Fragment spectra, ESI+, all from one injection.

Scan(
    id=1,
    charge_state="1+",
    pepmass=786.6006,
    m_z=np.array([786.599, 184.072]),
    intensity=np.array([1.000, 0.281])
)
The ion is C44H85NO8P+. Likely class: Glycerophospholipids. Estimated probability 1.00. It comes off at 10.0 min.
Assigned peaks: m/z 184.072 C5H15NO4P+; m/z 786.599 precursor

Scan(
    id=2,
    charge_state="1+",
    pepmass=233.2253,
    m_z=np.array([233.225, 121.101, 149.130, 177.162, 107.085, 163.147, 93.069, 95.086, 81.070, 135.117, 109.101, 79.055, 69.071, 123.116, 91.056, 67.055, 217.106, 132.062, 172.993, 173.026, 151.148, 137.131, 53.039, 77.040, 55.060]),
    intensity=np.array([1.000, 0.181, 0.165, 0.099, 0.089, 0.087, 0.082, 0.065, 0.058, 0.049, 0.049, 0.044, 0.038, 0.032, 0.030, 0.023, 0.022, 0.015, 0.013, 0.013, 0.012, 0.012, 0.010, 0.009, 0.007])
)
The ion is C17H29+. Estimated probability 1.00. It comes off at 10.7 min.
Assigned peaks: m/z 53.039 C4H5+; m/z 67.055 C5H7+; m/z 69.071 C5H9+; m/z 79.055 C6H7+; m/z 81.070 C6H9+; m/z 93.069 C7H9+; m/z 95.086 C7H11+; m/z 107.085 C8H11+; m/z 109.101 C8H13+; m/z 121.101 C9H13+; m/z 123.116 C9H15+; m/z 135.117 C10H15+ (C7H14 lost); m/z 137.131 C10H17+ (C7H12 lost); m/z 151.148 C11H19+ (C6H10 lost); m/z 163.147 C12H19+ (C5H10 lost); m/z 233.225 precursor

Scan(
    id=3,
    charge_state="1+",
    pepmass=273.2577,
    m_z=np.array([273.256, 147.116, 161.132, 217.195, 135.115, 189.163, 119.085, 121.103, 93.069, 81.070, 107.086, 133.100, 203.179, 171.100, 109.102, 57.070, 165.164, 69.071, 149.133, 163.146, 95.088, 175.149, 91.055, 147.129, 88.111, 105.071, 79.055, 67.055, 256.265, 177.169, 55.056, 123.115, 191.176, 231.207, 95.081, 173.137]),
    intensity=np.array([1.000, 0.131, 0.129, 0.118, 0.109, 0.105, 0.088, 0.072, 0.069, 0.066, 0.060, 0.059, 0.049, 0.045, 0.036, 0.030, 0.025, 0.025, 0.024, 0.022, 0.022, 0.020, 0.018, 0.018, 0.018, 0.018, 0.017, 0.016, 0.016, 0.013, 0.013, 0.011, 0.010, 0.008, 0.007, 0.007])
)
Tentative composition C20H33+. Estimated probability 0.80. It comes off at 11.0 min.
Assigned peaks: m/z 57.070 C4H9+; m/z 67.055 C5H7+; m/z 69.071 C5H9+; m/z 79.055 C6H7+; m/z 81.070 C6H9+; m/z 91.055 C7H7+; m/z 93.069 C7H9+; m/z 105.071 C8H9+; m/z 107.086 C8H11+; m/z 119.085 C9H11+; m/z 123.115 C9H15+; m/z 135.115 C10H15+; m/z 147.116 C11H15+; m/z 149.133 C11H17+; m/z 161.132 C12H17+; m/z 165.164 C12H21+; m/z 189.163 C14H21+ (C6H12 lost); m/z 203.179 C15H23+ (C5H10 lost); m/z 217.195 C16H25+ (C4H8 lost); m/z 273.256 precursor

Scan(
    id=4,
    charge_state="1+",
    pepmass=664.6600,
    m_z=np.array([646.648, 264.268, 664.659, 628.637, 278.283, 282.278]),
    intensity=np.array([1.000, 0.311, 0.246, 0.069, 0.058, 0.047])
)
Cer 18:1;O2/25:0, C43H85NO3, [M+H]+; ceramide by its class-specific fragments. It comes off at 9.1 min.
Assigned peaks: m/z 264.268 C18H34N+; m/z 278.283 C19H36N+; m/z 282.278 C18H36NO+; m/z 628.637 C43H82NO+ (2 H2O lost); m/z 646.648 C43H84NO2+ (H2O lost); m/z 664.659 precursor

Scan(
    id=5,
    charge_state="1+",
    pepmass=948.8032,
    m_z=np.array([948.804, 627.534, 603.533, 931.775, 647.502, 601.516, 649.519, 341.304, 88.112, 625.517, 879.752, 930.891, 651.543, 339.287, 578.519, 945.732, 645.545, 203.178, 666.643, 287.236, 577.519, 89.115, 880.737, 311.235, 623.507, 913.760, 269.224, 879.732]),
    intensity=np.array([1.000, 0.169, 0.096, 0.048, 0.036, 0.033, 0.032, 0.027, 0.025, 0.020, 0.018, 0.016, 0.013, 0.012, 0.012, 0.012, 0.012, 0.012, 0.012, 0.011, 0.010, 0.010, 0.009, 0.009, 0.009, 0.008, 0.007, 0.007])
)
The ion is C61H106NO6+. Estimated probability 1.00. It comes off at 10.4 min.
Assigned peaks: m/z 203.178 C15H23+; m/z 269.224 C20H29+; m/z 287.236 C20H31O+; m/z 311.235 C22H31O+; m/z 339.287 C21H39O3+; m/z 341.304 C21H41O3+; m/z 577.519 C37H69O4+; m/z 601.516 C39H69O4+; m/z 603.533 C39H71O4+; m/z 625.517 C41H69O4+; m/z 627.534 C41H71O4+; m/z 645.545 C41H73O5+; m/z 647.502 C43H67O4+; m/z 649.519 C43H69O4+; m/z 666.643 C42H84NO4+; m/z 880.737 C56H98NO6+ (C5H8 lost); m/z 913.760 C61H101O5+ (H2O + NH3 lost); m/z 931.775 C61H103O6+ (NH3 lost); m/z 948.804 precursor

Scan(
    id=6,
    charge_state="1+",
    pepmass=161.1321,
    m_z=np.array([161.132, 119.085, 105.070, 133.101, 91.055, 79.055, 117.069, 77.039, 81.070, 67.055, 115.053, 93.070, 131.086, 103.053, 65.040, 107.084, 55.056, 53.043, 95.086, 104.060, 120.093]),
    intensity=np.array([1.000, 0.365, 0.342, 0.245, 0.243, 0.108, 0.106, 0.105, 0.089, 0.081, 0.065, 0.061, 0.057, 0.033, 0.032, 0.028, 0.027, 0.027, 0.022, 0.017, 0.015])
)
The ion is C12H17+. Estimated probability 0.99. It comes off at 10.7 min.
Assigned peaks: m/z 65.040 C5H5+ (C7H12 lost); m/z 77.039 C6H5+ (C6H12 lost); m/z 79.055 C6H7+ (C6H10 lost); m/z 81.070 C6H9+ (C6H8 lost); m/z 91.055 C7H7+ (C5H10 lost); m/z 93.070 C7H9+ (C5H8 lost); m/z 95.086 C7H11+ (C5H6 lost); m/z 105.070 C8H9+ (C4H8 lost); m/z 107.084 C8H11+ (C4H6 lost); m/z 117.069 C9H9+ (C3H8 lost); m/z 119.085 C9H11+ (C3H6 lost); m/z 131.086 C10H11+ (C2H6 lost); m/z 133.101 C10H13+ (C2H4 lost); m/z 161.132 precursor

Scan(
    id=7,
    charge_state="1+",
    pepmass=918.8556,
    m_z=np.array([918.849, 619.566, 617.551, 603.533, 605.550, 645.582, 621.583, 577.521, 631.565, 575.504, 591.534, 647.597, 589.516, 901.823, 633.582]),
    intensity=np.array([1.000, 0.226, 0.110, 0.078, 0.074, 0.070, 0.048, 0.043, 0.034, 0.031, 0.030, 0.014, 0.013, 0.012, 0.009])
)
Tentative composition C58H112NO6+. It comes off at 10.9 min.
Assigned peaks: m/z 575.504 C37H67O4+; m/z 577.521 C37H69O4+; m/z 589.516 C38H69O4+; m/z 591.534 C38H71O4+; m/z 603.533 C39H71O4+; m/z 605.550 C39H73O4+; m/z 617.551 C40H73O4+; m/z 619.566 C40H75O4+; m/z 621.583 C40H77O4+; m/z 631.565 C41H75O4+; m/z 633.582 C41H77O4+; m/z 645.582 C42H77O4+; m/z 647.597 C42H79O4+; m/z 901.823 C58H109O6+ (NH3 lost); m/z 918.849 precursor

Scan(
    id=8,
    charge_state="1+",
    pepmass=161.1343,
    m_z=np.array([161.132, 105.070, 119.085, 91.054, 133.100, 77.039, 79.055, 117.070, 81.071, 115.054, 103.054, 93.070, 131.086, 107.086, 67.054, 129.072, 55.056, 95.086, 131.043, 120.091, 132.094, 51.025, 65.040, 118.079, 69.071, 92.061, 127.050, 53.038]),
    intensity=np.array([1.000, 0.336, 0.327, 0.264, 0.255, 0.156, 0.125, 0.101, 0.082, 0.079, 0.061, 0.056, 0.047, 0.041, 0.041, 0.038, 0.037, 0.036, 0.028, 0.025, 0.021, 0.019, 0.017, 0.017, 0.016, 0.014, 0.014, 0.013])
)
The ion is C12H17+. Estimated probability 0.99. It comes off at 11.0 min.
Assigned peaks: m/z 53.038 C4H5+; m/z 65.040 C5H5+ (C7H12 lost); m/z 67.054 C5H7+ (C7H10 lost); m/z 69.071 C5H9+ (C7H8 lost); m/z 77.039 C6H5+ (C6H12 lost); m/z 79.055 C6H7+ (C6H10 lost); m/z 91.054 C7H7+ (C5H10 lost); m/z 93.070 C7H9+ (C5H8 lost); m/z 95.086 C7H11+ (C5H6 lost); m/z 103.054 C8H7+ (C4H10 lost); m/z 105.070 C8H9+ (C4H8 lost); m/z 107.086 C8H11+ (C4H6 lost); m/z 117.070 C9H9+ (C3H8 lost); m/z 119.085 C9H11+ (C3H6 lost); m/z 131.086 C10H11+ (C2H6 lost); m/z 133.100 C10H13+ (C2H4 lost); m/z 161.132 precursor
Structure candidates for C12H18O [M+H-H2O]+, most likely first: 1-ethenyl-2-methyl-5-prop-1-en-2-ylcyclohex-2-en-1-ol, C=CC1(O)CC(C(=C)C)CC=C1C (19%); something else (81%)

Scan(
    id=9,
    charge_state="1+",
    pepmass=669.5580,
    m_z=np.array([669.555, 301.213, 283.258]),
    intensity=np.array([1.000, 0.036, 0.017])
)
[M+Na]+ of CE 18:3, C45H74O2. This ion alone may not settle the call. Estimated probability 0.90. It comes off at 10.5 min.

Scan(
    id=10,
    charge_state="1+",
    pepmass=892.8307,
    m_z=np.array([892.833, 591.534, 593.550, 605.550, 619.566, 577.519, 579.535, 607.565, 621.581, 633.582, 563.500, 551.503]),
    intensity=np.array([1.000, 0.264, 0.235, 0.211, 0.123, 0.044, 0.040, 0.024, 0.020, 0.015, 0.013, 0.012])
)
triacylglycerol; TG 53:1; C56H106O6; [M+NH4]+. It comes off at 10.9 min.
Assigned peaks: m/z 551.503 C35H67O4+; m/z 563.500 C36H67O4+; m/z 577.519 C37H69O4+; m/z 579.535 C37H71O4+; m/z 591.534 C38H71O4+; m/z 593.550 C38H73O4+; m/z 605.550 C39H73O4+; m/z 607.565 C39H75O4+; m/z 619.566 C40H75O4+; m/z 621.581 C40H77O4+; m/z 633.582 C41H77O4+; m/z 892.833 precursor

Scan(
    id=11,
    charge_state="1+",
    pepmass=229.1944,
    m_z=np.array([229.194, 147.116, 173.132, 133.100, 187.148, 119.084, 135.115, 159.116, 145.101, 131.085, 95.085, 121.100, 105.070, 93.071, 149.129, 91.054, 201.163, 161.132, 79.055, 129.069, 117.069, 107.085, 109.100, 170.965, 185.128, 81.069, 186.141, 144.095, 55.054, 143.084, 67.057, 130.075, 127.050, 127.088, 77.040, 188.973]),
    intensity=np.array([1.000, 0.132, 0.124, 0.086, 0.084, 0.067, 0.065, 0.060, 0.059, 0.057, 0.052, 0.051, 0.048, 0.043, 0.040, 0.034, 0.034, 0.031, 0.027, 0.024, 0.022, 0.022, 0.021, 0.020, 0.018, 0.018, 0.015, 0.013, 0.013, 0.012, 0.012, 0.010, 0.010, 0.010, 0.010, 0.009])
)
The ion is C17H25+. Estimated probability 0.98. It comes off at 10.7 min.
Assigned peaks: m/z 55.054 C4H7+; m/z 77.040 C6H5+; m/z 81.069 C6H9+; m/z 91.054 C7H7+; m/z 93.071 C7H9+; m/z 95.085 C7H11+; m/z 105.070 C8H9+; m/z 107.085 C8H11+; m/z 109.100 C8H13+; m/z 117.069 C9H9+; m/z 119.084 C9H11+; m/z 121.100 C9H13+; m/z 129.069 C10H9+; m/z 131.085 C10H11+ (C7H14 lost); m/z 133.100 C10H13+ (C7H12 lost); m/z 135.115 C10H15+ (C7H10 lost); m/z 143.084 C11H11+ (C6H14 lost); m/z 145.101 C11H13+ (C6H12 lost); m/z 147.116 C11H15+ (C6H10 lost); m/z 159.116 C12H15+ (C5H10 lost); m/z 161.132 C12H17+ (C5H8 lost); m/z 173.132 C13H17+ (C4H8 lost); m/z 186.141 C14H18+•; m/z 187.148 C14H19+ (C3H6 lost); m/z 201.163 C15H21+ (C2H4 lost); m/z 229.194 precursor

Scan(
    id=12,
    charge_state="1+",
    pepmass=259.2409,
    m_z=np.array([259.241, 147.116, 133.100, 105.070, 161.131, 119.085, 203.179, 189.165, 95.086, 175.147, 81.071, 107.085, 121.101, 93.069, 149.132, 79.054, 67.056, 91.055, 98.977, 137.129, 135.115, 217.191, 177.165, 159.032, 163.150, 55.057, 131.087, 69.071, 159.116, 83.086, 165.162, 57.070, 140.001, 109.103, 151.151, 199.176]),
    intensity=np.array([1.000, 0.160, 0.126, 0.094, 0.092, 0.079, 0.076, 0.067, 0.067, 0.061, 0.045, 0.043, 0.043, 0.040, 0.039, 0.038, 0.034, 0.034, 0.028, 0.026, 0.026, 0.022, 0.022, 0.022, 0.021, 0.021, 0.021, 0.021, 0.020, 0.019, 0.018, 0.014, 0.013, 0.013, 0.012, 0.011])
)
The ion is C19H31+. Estimated probability 0.95. It comes off at 10.7 min.
Assigned peaks: m/z 57.070 C4H9+; m/z 79.054 C6H7+; m/z 81.071 C6H9+; m/z 83.086 C6H11+; m/z 91.055 C7H7+; m/z 93.069 C7H9+; m/z 95.086 C7H11+; m/z 105.070 C8H9+; m/z 107.085 C8H11+; m/z 119.085 C9H11+; m/z 121.101 C9H13+; m/z 133.100 C10H13+; m/z 147.116 C11H15+; m/z 149.132 C11H17+; m/z 159.116 C12H15+; m/z 161.131 C12H17+ (C7H14 lost); m/z 175.147 C13H19+ (C6H12 lost); m/z 203.179 C15H23+ (C4H8 lost); m/z 259.241 precursor

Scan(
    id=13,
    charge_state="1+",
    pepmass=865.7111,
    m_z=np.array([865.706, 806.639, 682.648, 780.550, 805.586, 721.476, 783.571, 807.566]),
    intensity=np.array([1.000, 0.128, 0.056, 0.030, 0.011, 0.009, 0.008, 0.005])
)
[M+Na]+ of SM 44:1;O2, C49H99N2O6P. Estimated probability 0.91. It comes off at 9.0 min.
Assigned peaks: m/z 806.639 C46H90NNaO6P+ (C3H9N lost); m/z 865.706 precursor

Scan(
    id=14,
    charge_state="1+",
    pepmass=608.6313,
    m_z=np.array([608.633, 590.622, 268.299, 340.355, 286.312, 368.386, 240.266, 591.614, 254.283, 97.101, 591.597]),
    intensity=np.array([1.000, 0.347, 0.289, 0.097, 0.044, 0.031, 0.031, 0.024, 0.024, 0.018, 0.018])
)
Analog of Cer 40:0;O2; mass difference -15.9949, -O. Ion C40H82NO2+, neutral C40H81NO2. Most simply one oxygen fewer (a deoxy form), position undetermined. The scaffold is a hypothesis. It comes off at 9.0 min.
Assigned peaks: m/z 97.101 C7H13+; m/z 254.283 C17H36N+; m/z 268.299 C18H38N+; m/z 286.312 C18H40NO+; m/z 340.355 C22H46NO+; m/z 368.386 C24H50NO+; m/z 590.622 C40H80NO+ (H2O lost); m/z 608.633 precursor

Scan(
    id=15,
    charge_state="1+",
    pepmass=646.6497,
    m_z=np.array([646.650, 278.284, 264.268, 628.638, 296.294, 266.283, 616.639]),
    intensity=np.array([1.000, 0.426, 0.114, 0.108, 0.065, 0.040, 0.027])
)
The ion is C43H84NO2+. Estimated probability 0.99. It comes off at 9.0 min.
Assigned peaks: m/z 264.268 C18H34N+; m/z 266.283 C18H36N+; m/z 278.284 C19H36N+; m/z 296.294 C19H38NO+; m/z 616.639 C42H82NO+ (CH2O lost); m/z 628.638 C43H82NO+ (H2O lost); m/z 646.650 precursor

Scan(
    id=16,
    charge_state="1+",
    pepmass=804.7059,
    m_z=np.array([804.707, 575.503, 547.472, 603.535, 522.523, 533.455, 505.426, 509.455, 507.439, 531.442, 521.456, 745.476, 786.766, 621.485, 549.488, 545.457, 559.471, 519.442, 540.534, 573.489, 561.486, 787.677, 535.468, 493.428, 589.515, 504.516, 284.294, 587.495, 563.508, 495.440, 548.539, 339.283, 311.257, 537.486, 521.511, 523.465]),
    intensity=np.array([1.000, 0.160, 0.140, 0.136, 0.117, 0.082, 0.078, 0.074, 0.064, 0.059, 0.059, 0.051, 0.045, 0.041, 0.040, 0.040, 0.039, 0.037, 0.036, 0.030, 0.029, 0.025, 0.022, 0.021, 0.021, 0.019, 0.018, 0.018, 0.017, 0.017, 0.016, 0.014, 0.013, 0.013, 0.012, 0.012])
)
The ion is C50H94NO6+. Estimated probability 0.98. It comes off at 9.8 min.
Assigned peaks: m/z 284.294 C18H38NO+; m/z 311.257 C19H35O3+; m/z 495.440 C31H59O4+; m/z 504.516 C34H66NO+; m/z 505.426 C32H57O4+; m/z 507.439 C32H59O4+; m/z 509.455 C32H61O4+; m/z 519.442 C33H59O4+; m/z 521.456 C33H61O4+; m/z 522.523 C34H68NO2+; m/z 531.442 C34H59O4+; m/z 533.455 C34H61O4+; m/z 535.468 C34H63O4+; m/z 537.486 C34H65O4+; m/z 540.534 C34H70NO3+; m/z 545.457 C35H61O4+; m/z 547.472 C35H63O4+; m/z 548.539 C36H70NO2+; m/z 549.488 C35H65O4+; m/z 559.471 C36H63O4+; m/z 561.486 C36H65O4+; m/z 573.489 C37H65O4+; m/z 575.503 C37H67O4+; m/z 589.515 C38H69O4+; m/z 603.535 C39H71O4+; m/z 787.677 C50H91O6+ (NH3 lost); m/z 804.707 precursor

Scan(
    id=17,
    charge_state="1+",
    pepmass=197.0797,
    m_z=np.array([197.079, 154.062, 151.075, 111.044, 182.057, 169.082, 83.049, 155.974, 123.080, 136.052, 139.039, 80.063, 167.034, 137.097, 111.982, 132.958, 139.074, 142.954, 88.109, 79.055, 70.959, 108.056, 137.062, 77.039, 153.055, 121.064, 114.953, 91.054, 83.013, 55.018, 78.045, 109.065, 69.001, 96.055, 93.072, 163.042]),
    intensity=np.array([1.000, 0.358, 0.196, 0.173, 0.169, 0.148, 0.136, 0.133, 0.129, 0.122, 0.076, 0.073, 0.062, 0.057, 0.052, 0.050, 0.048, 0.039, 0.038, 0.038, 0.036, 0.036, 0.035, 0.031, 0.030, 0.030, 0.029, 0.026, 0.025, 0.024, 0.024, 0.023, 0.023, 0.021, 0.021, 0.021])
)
Likely formula C10H12O4 ([M+H]+, ion C10H13O4+). Estimated probability 0.95. It comes off at 10.0 min.
Assigned peaks: m/z 55.018 C3H3O+; m/z 77.039 C6H5+; m/z 79.055 C6H7+; m/z 83.013 C4H3O2+; m/z 83.049 C5H7O+; m/z 91.054 C7H7+; m/z 109.065 C7H9O+ (C3H4O3 lost); m/z 111.044 C6H7O2+ (C4H6O2 lost); m/z 121.064 C8H9O+ (C2H4O3 lost); m/z 123.080 C8H11O+ (C2H2O3 lost); m/z 136.052 C8H8O2+•; m/z 139.039 C7H7O3+ (C3H6O lost); m/z 139.074 C8H11O2+ (C2H2O2 lost); m/z 151.075 C9H11O2+ (CH2O2 lost); m/z 153.055 C8H9O3+ (C2H4O lost); m/z 154.062 C8H10O3+•; m/z 167.034 C8H7O4+ (C2H6 lost); m/z 182.057 C9H10O4+•; m/z 197.079 precursor
Structure candidates for C10H12O4 [M+H]+, most likely first: 2,6-dimethoxy-3,5-dimethylcyclohexa-2,5-diene-1,4-dione, COC1=C(C)C(=O)C(C)=C(OC)C1=O (6%); 4,5-dimethoxy-3,6-dimethylcyclohexa-3,5-diene-1,2-dione, COC1=C(C)C(=O)C(=O)C(C)=C1OC (4%); something else (90%)

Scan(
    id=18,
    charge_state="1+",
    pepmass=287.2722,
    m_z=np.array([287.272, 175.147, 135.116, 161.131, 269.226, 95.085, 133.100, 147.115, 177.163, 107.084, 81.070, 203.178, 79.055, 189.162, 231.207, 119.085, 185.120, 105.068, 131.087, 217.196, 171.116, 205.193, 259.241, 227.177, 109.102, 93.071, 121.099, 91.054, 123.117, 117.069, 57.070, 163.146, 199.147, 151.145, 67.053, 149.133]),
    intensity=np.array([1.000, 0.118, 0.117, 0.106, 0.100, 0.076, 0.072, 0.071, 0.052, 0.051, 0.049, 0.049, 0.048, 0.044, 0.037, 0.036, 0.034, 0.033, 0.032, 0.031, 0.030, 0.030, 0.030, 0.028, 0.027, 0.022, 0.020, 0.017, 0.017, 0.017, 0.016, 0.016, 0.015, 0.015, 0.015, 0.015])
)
The ion is C21H35+. Estimated probability 0.95. It comes off at 10.5 min.
Assigned peaks: m/z 57.070 C4H9+; m/z 67.053 C5H7+; m/z 79.055 C6H7+; m/z 81.070 C6H9+; m/z 91.054 C7H7+; m/z 95.085 C7H11+; m/z 109.102 C8H13+; m/z 117.069 C9H9+; m/z 119.085 C9H11+; m/z 123.117 C9H15+; m/z 133.100 C10H13+; m/z 135.116 C10H15+; m/z 147.115 C11H15+; m/z 149.133 C11H17+; m/z 161.131 C12H17+; m/z 175.147 C13H19+; m/z 177.163 C13H21+; m/z 189.162 C14H21+ (C7H14 lost); m/z 203.178 C15H23+ (C6H12 lost); m/z 217.196 C16H25+ (C5H10 lost); m/z 259.241 C19H31+ (C2H4 lost); m/z 287.272 precursor

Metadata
Source: Homo sapiens
Study design: Serum lipidomics of patients with secondary progressive multiple sclerosis (SPMS) compared with benign multiple sclerosis (BMS). The aim is to find lipid biomarkers that distinguish SPMS from BMS. Pooled plasma, lipid standards and experiment pool runs serve as controls.
Preparation in this study: Serum lipid extraction.
Material: serum
Method: LC-QTOF positive mode
Clinical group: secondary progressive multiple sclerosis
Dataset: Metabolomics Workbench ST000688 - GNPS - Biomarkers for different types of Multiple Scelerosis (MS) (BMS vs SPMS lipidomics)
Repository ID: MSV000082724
